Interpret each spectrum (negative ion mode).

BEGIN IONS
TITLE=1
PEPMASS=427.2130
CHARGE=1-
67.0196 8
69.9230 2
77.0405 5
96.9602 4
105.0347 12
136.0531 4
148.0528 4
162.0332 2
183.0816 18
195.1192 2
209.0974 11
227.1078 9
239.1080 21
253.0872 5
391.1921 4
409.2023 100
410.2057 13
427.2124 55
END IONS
Likely formula C25H32O6 ([M-H]-, ion C25H31O6-). Confidence 1.00. CE 27.5.
Peaks: m/z 67.0196 C4H3O-; m/z 77.0405 C6H5-; m/z 105.0347 C7H5O-; m/z 183.0816 C13H11O-; m/z 209.0974 C15H13O-; m/z 227.1078 C15H15O2-; m/z 239.1080 C16H15O2-; m/z 253.0872 C16H13O3-; m/z 409.2023 C25H29O5- (H2O lost); m/z 427.2124 C25H31O6- (precursor)
Chance of each structure for C25H32O6 [M-H]-: CC(C)=CCCC(C)(O)C(O)Cc1c(O)cc(CCc2ccccc2)c(C(=O)O)c1O (in silico) 0.13; not listed 0.87

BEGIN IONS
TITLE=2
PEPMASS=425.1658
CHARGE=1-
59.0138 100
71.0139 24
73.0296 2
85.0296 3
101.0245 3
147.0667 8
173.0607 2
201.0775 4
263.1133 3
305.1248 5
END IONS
Ion formula C17H29O12-; adduct and structure open. Confidence 0.98. CE 27.5.
Peaks: m/z 59.0138 C2H3O2-; m/z 71.0139 C3H3O2-; m/z 147.0667 C6H11O4-; m/z 201.0775 C9H13O5-; m/z 305.1248 C13H21O8-

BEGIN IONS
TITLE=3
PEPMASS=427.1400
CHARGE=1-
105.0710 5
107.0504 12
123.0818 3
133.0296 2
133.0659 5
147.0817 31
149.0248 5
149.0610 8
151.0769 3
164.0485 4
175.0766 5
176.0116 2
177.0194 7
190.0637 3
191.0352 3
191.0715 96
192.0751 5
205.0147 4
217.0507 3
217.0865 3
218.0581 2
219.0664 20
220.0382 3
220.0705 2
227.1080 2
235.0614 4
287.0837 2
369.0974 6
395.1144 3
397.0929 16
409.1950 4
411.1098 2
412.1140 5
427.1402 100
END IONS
Ion formula C23H23O8-; adduct and structure open. Confidence 1.00. CE 27.5.
Peaks: m/z 105.0710 C8H9-; m/z 107.0504 C7H7O-; m/z 133.0659 C9H9O-; m/z 147.0817 C10H11O-; m/z 149.0248 C8H5O3-; m/z 149.0610 C9H9O2-; m/z 175.0766 C11H11O2-; m/z 177.0194 C9H5O4-; m/z 191.0715 C11H11O3-; m/z 219.0664 C12H11O4-; m/z 235.0614 C12H11O5-; m/z 397.0929 C21H17O8- (C2H6 lost); m/z 427.1402 C23H23O8- (precursor)

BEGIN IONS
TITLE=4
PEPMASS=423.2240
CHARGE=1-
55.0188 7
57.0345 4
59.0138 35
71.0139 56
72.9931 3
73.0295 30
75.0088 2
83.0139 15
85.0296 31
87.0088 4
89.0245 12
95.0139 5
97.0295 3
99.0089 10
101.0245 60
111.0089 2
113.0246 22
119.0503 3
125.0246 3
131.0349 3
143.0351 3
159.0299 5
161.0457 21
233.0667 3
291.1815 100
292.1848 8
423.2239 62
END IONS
Ion formula C19H35O10-; adduct and structure open. Likely class: Fatty Acyls. Confidence 1.00. CE 27.5.
Peaks: m/z 55.0188 C3H3O-; m/z 57.0345 C3H5O-; m/z 59.0138 C2H3O2-; m/z 71.0139 C3H3O2-; m/z 73.0295 C3H5O2-; m/z 83.0139 C4H3O2-; m/z 85.0296 C4H5O2-; m/z 89.0245 C3H5O3-; m/z 95.0139 C5H3O2-; m/z 99.0089 C4H3O3-; m/z 101.0245 C4H5O3-; m/z 113.0246 C5H5O3-; m/z 159.0299 C6H7O5-; m/z 161.0457 C6H9O5-; m/z 291.1815 C14H27O6-; m/z 423.2239 C19H35O10- (precursor)

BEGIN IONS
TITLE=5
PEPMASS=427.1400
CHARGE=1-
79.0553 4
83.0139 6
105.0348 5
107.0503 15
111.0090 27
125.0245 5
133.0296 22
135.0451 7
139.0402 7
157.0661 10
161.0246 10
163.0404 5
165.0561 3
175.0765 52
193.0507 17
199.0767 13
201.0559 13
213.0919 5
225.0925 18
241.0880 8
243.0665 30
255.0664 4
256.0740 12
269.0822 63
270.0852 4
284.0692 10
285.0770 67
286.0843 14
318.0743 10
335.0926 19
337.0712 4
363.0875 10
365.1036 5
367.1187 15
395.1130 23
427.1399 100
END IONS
Ion formula C23H23O8-; adduct and structure open. Confidence 1.00. CE 27.5.
Peaks: m/z 79.0553 C6H7-; m/z 83.0139 C4H3O2-; m/z 105.0348 C7H5O-; m/z 107.0503 C7H7O-; m/z 111.0090 C5H3O3-; m/z 125.0245 C6H5O3-; m/z 133.0296 C8H5O2-; m/z 135.0451 C8H7O2-; m/z 139.0402 C7H7O3-; m/z 157.0661 C11H9O-; m/z 161.0246 C9H5O3-; m/z 163.0404 C9H7O3-; m/z 165.0561 C9H9O3-; m/z 175.0765 C11H11O2-; m/z 193.0507 C10H9O4-; m/z 199.0767 C13H11O2-; m/z 201.0559 C12H9O3-; m/z 213.0919 C14H13O2-; m/z 225.0925 C15H13O2-; m/z 241.0880 C15H13O3-; m/z 243.0665 C14H11O4-; m/z 255.0664 C15H11O4-; m/z 256.0740 C15H12O4-•; m/z 269.0822 C16H13O4-; m/z 284.0692 C16H12O5-•; m/z 285.0770 C16H13O5-; m/z 286.0843 C16H14O5-•; m/z 318.0743 C16H14O7-•; m/z 335.0926 C20H15O5- (C3H8O3 lost); m/z 363.0875 C21H15O6- (C2H8O2 lost); m/z 365.1036 C21H17O6- (C2H6O2 lost); m/z 367.1187 C21H19O6- (C2H4O2 lost); m/z 395.1130 C22H19O7- (CH4O lost); m/z 427.1399 C23H23O8- (precursor)

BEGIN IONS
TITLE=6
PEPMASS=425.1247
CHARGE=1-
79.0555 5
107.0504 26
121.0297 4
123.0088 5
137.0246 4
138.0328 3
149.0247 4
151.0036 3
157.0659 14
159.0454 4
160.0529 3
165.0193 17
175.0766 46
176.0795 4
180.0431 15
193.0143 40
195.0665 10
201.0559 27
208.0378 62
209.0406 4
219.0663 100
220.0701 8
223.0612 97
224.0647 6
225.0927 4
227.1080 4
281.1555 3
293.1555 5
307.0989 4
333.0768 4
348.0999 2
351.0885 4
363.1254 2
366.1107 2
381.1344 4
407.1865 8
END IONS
Ion formula C23H21O8-; adduct and structure open. Confidence 1.00. CE 27.5.
Peaks: m/z 79.0555 C6H7-; m/z 107.0504 C7H7O-; m/z 121.0297 C7H5O2-; m/z 157.0659 C11H9O-; m/z 159.0454 C10H7O2-; m/z 165.0193 C8H5O4-; m/z 175.0766 C11H11O2-; m/z 180.0431 C9H8O4-•; m/z 193.0143 C9H5O5-; m/z 195.0665 C10H11O4-; m/z 201.0559 C12H9O3-; m/z 208.0378 C10H8O5-•; m/z 219.0663 C12H11O4-; m/z 223.0612 C11H11O5-; m/z 225.0927 C15H13O2-; m/z 227.1080 C15H15O2-; m/z 293.1555 C20H21O2-; m/z 351.0885 C20H15O6- (C3H6O2 lost)

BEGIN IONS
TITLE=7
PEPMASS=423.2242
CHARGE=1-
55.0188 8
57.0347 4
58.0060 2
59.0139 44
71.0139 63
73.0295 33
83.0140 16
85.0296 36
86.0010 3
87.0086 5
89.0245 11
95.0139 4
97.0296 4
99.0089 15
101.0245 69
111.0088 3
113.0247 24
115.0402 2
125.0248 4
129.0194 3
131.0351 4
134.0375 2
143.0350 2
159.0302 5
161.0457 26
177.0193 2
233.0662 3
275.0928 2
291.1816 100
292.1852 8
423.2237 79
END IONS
Ion formula C19H35O10-; adduct and structure open. Likely class: Fatty Acyls. Confidence 1.00. CE 27.5.
Peaks: m/z 55.0188 C3H3O-; m/z 57.0347 C3H5O-; m/z 59.0139 C2H3O2-; m/z 71.0139 C3H3O2-; m/z 73.0295 C3H5O2-; m/z 83.0140 C4H3O2-; m/z 85.0296 C4H5O2-; m/z 87.0086 C3H3O3-; m/z 89.0245 C3H5O3-; m/z 95.0139 C5H3O2-; m/z 99.0089 C4H3O3-; m/z 101.0245 C4H5O3-; m/z 113.0247 C5H5O3-; m/z 125.0248 C6H5O3-; m/z 159.0302 C6H7O5-; m/z 161.0457 C6H9O5-; m/z 291.1816 C14H27O6-; m/z 423.2237 C19H35O10- (precursor)

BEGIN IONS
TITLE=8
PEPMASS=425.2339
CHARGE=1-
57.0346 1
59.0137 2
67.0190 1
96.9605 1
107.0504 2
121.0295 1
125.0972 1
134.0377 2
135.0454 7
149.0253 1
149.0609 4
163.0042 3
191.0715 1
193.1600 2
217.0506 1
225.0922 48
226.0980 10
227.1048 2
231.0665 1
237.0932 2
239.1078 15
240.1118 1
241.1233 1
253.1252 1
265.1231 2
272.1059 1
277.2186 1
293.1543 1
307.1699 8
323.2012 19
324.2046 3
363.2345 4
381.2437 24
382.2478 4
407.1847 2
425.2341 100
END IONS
Likely formula C26H34O5 ([M-H]-, ion C26H33O5-). Likely class: Stilbenes. Confidence 1.00. CE 27.5.
Peaks: m/z 59.0137 C2H3O2-; m/z 107.0504 C7H7O-; m/z 135.0454 C8H7O2-; m/z 149.0609 C9H9O2-; m/z 225.0922 C15H13O2-; m/z 237.0932 C16H13O2-; m/z 239.1078 C16H15O2-; m/z 307.1699 C21H23O2-; m/z 323.2012 C22H27O2-; m/z 363.2345 C25H31O2- (CH2O3 lost); m/z 381.2437 C25H33O3- (CO2 lost); m/z 425.2341 C26H33O5- (precursor)
Chance of each structure for C26H34O5 [M-H]-: COc1cc(CCc2ccccc2)c(C(=O)O)c(O)c1CC=C(C)CCCC(C)(C)O (in silico) 0.11; not listed 0.89

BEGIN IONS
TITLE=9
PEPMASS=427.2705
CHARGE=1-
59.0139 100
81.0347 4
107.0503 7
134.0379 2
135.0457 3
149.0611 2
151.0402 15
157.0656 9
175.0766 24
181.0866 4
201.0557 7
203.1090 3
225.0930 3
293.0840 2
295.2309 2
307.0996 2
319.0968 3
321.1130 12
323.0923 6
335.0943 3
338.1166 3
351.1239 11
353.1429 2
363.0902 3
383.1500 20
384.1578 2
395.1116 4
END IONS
Ion formula C23H39O7-; adduct and structure open. Confidence 0.91. CE 27.5.
Peaks: m/z 59.0139 C2H3O2-; m/z 81.0347 C5H5O-; m/z 107.0503 C7H7O-; m/z 151.0402 C8H7O3-; m/z 157.0656 C11H9O-; m/z 175.0766 C11H11O2-; m/z 201.0557 C12H9O3-

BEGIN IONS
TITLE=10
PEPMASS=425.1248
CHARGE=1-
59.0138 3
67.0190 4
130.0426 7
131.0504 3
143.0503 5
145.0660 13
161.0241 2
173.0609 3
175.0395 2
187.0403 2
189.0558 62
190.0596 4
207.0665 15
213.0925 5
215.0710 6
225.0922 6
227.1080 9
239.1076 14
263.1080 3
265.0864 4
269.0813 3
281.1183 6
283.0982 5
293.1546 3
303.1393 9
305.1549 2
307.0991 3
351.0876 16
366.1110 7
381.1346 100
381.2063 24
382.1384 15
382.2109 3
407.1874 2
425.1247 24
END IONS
Ion formula C23H21O8-; adduct and structure open. Confidence 0.99. CE 27.5.
Peaks: m/z 143.0503 C10H7O-; m/z 145.0660 C10H9O-; m/z 189.0558 C11H9O3-; m/z 207.0665 C11H11O4-; m/z 213.0925 C14H13O2-; m/z 215.0710 C13H11O3-; m/z 225.0922 C15H13O2-; m/z 227.1080 C15H15O2-; m/z 239.1076 C16H15O2-; m/z 281.1183 C18H17O3-; m/z 283.0982 C17H15O4-; m/z 303.1393 C21H19O2-; m/z 351.0876 C20H15O6- (C3H6O2 lost); m/z 381.1346 C22H21O6- (CO2 lost); m/z 425.1247 C23H21O8- (precursor)

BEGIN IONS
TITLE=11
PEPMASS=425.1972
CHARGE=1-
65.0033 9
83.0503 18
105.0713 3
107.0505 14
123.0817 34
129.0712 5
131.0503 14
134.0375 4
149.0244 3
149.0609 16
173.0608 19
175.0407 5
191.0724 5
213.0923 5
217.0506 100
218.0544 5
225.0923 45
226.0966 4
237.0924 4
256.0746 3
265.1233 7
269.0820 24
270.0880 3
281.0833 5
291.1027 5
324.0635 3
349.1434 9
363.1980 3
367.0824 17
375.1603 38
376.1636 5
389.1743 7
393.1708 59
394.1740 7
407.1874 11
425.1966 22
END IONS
Likely formula C25H30O6 ([M-H]-, ion C25H29O6-). Confidence 0.98. CE 27.5.
Peaks: m/z 65.0033 C4HO-; m/z 83.0503 C5H7O-; m/z 107.0505 C7H7O-; m/z 123.0817 C8H11O-; m/z 129.0712 C10H9-; m/z 131.0503 C9H7O-; m/z 149.0609 C9H9O2-; m/z 173.0608 C11H9O2-; m/z 175.0407 C10H7O3-; m/z 191.0724 C11H11O3-; m/z 213.0923 C14H13O2-; m/z 217.0506 C12H9O4-; m/z 225.0923 C15H13O2-; m/z 265.1233 C18H17O2-; m/z 269.0820 C16H13O4-; m/z 281.0833 C17H13O4-; m/z 291.1027 C19H15O3-; m/z 375.1603 C24H23O4- (CH6O2 lost); m/z 393.1708 C24H25O5- (CH4O lost); m/z 407.1874 C25H27O5- (H2O lost); m/z 425.1966 C25H29O6- (precursor)

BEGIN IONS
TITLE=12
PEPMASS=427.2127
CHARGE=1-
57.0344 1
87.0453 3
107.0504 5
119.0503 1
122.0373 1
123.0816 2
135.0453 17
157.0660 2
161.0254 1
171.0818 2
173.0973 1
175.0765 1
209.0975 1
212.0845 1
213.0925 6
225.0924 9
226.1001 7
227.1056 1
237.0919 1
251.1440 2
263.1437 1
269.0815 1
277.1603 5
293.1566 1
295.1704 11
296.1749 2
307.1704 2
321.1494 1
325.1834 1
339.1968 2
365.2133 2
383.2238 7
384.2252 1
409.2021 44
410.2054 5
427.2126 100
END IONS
Likely formula C25H32O6 ([M-H]-, ion C25H31O6-). Confidence 1.00. CE 27.5.
Peaks: m/z 87.0453 C4H7O2-; m/z 107.0504 C7H7O-; m/z 123.0816 C8H11O-; m/z 135.0453 C8H7O2-; m/z 157.0660 C11H9O-; m/z 213.0925 C14H13O2-; m/z 225.0924 C15H13O2-; m/z 226.1001 C15H14O2-•; m/z 251.1440 C18H19O-; m/z 277.1603 C20H21O-; m/z 295.1704 C20H23O2-; m/z 339.1968 C22H27O3- (C3H4O3 lost); m/z 365.2133 C24H29O3- (CH2O3 lost); m/z 383.2238 C24H31O4- (CO2 lost); m/z 409.2021 C25H29O5- (H2O lost); m/z 427.2126 C25H31O6- (precursor)
Chance of each structure for C25H32O6 [M-H]-: CC(=CCc1c(O)cc(CCc2ccccc2)c(C(=O)O)c1O)CCC(O)C(C)(C)O (in silico) 0.23; not listed 0.77

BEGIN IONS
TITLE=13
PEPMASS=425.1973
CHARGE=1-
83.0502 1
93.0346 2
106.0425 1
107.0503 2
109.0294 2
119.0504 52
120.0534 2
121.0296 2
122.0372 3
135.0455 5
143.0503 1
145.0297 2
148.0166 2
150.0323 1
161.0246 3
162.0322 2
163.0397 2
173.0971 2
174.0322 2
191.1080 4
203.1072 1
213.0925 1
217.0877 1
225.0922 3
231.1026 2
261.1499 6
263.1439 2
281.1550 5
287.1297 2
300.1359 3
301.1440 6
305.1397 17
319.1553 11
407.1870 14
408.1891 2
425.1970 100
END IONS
Ion formula C25H29O6-; adduct and structure open. Confidence 1.00. CE 27.5.
Peaks: m/z 93.0346 C6H5O-; m/z 119.0504 C8H7O-; m/z 121.0296 C7H5O2-; m/z 135.0455 C8H7O2-; m/z 161.0246 C9H5O3-; m/z 173.0971 C12H13O-; m/z 191.1080 C12H15O2-; m/z 225.0922 C15H13O2-; m/z 261.1499 C16H21O3-; m/z 281.1550 C19H21O2-; m/z 301.1440 C18H21O4-; m/z 305.1397 C17H21O5-; m/z 319.1553 C18H23O5-; m/z 407.1870 C25H27O5- (H2O lost); m/z 425.1970 C25H29O6- (precursor)

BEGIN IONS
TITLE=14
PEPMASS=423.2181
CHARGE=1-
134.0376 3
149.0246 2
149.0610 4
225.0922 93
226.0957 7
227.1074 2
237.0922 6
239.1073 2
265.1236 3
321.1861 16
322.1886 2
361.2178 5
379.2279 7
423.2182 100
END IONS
Ion formula C26H31O5-; adduct and structure open. Likely class: Stilbenes. Confidence 1.00. CE 27.5.
Peaks: m/z 149.0610 C9H9O2-; m/z 225.0922 C15H13O2-; m/z 237.0922 C16H13O2-; m/z 321.1861 C22H25O2-; m/z 361.2178 C25H29O2- (CH2O3 lost); m/z 379.2279 C25H31O3- (CO2 lost); m/z 423.2182 C26H31O5- (precursor)

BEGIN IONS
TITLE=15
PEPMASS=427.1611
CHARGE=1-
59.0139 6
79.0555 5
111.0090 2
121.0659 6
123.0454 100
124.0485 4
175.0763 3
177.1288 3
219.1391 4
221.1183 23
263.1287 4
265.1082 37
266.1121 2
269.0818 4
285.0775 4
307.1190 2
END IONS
Likely formula C20H28O10 ([M-H]-, ion C20H27O10-). Confidence 0.99. CE 27.5.
Peaks: m/z 59.0139 C2H3O2-; m/z 79.0555 C6H7-; m/z 121.0659 C8H9O-; m/z 123.0454 C7H7O2-; m/z 219.1391 C14H19O2-; m/z 221.1183 C13H17O3-; m/z 263.1287 C15H19O4-; m/z 265.1082 C14H17O5-

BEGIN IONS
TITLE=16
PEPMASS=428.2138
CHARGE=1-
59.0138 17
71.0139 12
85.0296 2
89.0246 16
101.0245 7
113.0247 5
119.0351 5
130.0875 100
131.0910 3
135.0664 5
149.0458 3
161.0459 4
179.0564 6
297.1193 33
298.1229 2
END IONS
Precursor ion composition C17H34NO11-; no structure assigned. CE 27.5.
Peaks: m/z 59.0138 C2H3O2-; m/z 71.0139 C3H3O2-; m/z 89.0246 C3H5O3-; m/z 101.0245 C4H5O3-; m/z 113.0247 C5H5O3-; m/z 119.0351 C4H7O4-; m/z 130.0875 C6H12NO2-; m/z 135.0664 C5H11O4-; m/z 161.0459 C6H9O5-; m/z 179.0564 C6H11O6-; m/z 297.1193 C11H21O9-

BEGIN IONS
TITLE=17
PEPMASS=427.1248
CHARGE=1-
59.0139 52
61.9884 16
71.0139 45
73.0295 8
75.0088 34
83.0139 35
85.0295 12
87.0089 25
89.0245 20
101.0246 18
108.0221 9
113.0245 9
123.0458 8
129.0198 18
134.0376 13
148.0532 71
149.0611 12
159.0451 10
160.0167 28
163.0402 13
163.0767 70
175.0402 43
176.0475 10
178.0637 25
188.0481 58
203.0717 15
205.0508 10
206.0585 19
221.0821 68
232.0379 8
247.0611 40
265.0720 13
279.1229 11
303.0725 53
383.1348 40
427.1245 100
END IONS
Ion formula C19H23O11-; adduct and structure open. Confidence 1.00. CE 27.5.
Peaks: m/z 59.0139 C2H3O2-; m/z 71.0139 C3H3O2-; m/z 73.0295 C3H5O2-; m/z 75.0088 C2H3O3-; m/z 83.0139 C4H3O2-; m/z 85.0295 C4H5O2-; m/z 87.0089 C3H3O3-; m/z 89.0245 C3H5O3-; m/z 101.0246 C4H5O3-; m/z 108.0221 C6H4O2-•; m/z 113.0245 C5H5O3-; m/z 123.0458 C7H7O2-; m/z 129.0198 C5H5O4-; m/z 134.0376 C8H6O2-•; m/z 148.0532 C9H8O2-•; m/z 149.0611 C9H9O2-; m/z 159.0451 C10H7O2-; m/z 163.0402 C9H7O3-; m/z 163.0767 C10H11O2-; m/z 175.0402 C10H7O3-; m/z 176.0475 C10H8O3-•; m/z 178.0637 C10H10O3-•; m/z 188.0481 C11H8O3-•; m/z 203.0717 C12H11O3-; m/z 205.0508 C11H9O4-; m/z 206.0585 C11H10O4-•; m/z 221.0821 C12H13O4-; m/z 232.0379 C12H8O5-•; m/z 247.0611 C13H11O5-; m/z 265.0720 C13H13O6-; m/z 303.0725 C12H15O9-; m/z 383.1348 C18H23O9- (CO2 lost); m/z 427.1245 C19H23O11- (precursor)

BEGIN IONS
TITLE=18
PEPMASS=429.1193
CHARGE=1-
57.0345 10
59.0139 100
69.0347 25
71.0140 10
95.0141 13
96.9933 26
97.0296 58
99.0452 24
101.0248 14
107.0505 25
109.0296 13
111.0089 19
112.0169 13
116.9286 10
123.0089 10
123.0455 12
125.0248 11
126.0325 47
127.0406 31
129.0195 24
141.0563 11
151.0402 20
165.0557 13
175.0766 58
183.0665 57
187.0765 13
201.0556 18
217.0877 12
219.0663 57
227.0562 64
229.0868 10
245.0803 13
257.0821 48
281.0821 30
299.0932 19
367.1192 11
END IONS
Best ion formula, uncertain: C22H21O9-. Confidence 0.89. CE 27.5.
Peaks: m/z 57.0345 C3H5O-; m/z 59.0139 C2H3O2-; m/z 69.0347 C4H5O-; m/z 71.0140 C3H3O2-; m/z 95.0141 C5H3O2-; m/z 96.9933 C4HO3-; m/z 97.0296 C5H5O2-; m/z 99.0452 C5H7O2-; m/z 101.0248 C4H5O3-; m/z 107.0505 C7H7O-; m/z 109.0296 C6H5O2-; m/z 111.0089 C5H3O3-; m/z 112.0169 C5H4O3-•; m/z 123.0455 C7H7O2-; m/z 125.0248 C6H5O3-; m/z 126.0325 C6H6O3-•; m/z 127.0406 C6H7O3-; m/z 129.0195 C5H5O4-; m/z 141.0563 C7H9O3-; m/z 151.0402 C8H7O3-; m/z 165.0557 C9H9O3-; m/z 175.0766 C11H11O2-; m/z 183.0665 C9H11O4-; m/z 187.0765 C12H11O2-; m/z 201.0556 C12H9O3-; m/z 217.0877 C13H13O3-; m/z 219.0663 C12H11O4-; m/z 227.0562 C10H11O6-; m/z 229.0868 C14H13O3-; m/z 257.0821 C15H13O4-; m/z 281.0821 C17H13O4-; m/z 299.0932 C17H15O5-; m/z 367.1192 C21H19O6- (CH2O3 lost)

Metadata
Organism listed for the study: Amorpha fruticosa
Mass spectrometer: Q Exactive
Study: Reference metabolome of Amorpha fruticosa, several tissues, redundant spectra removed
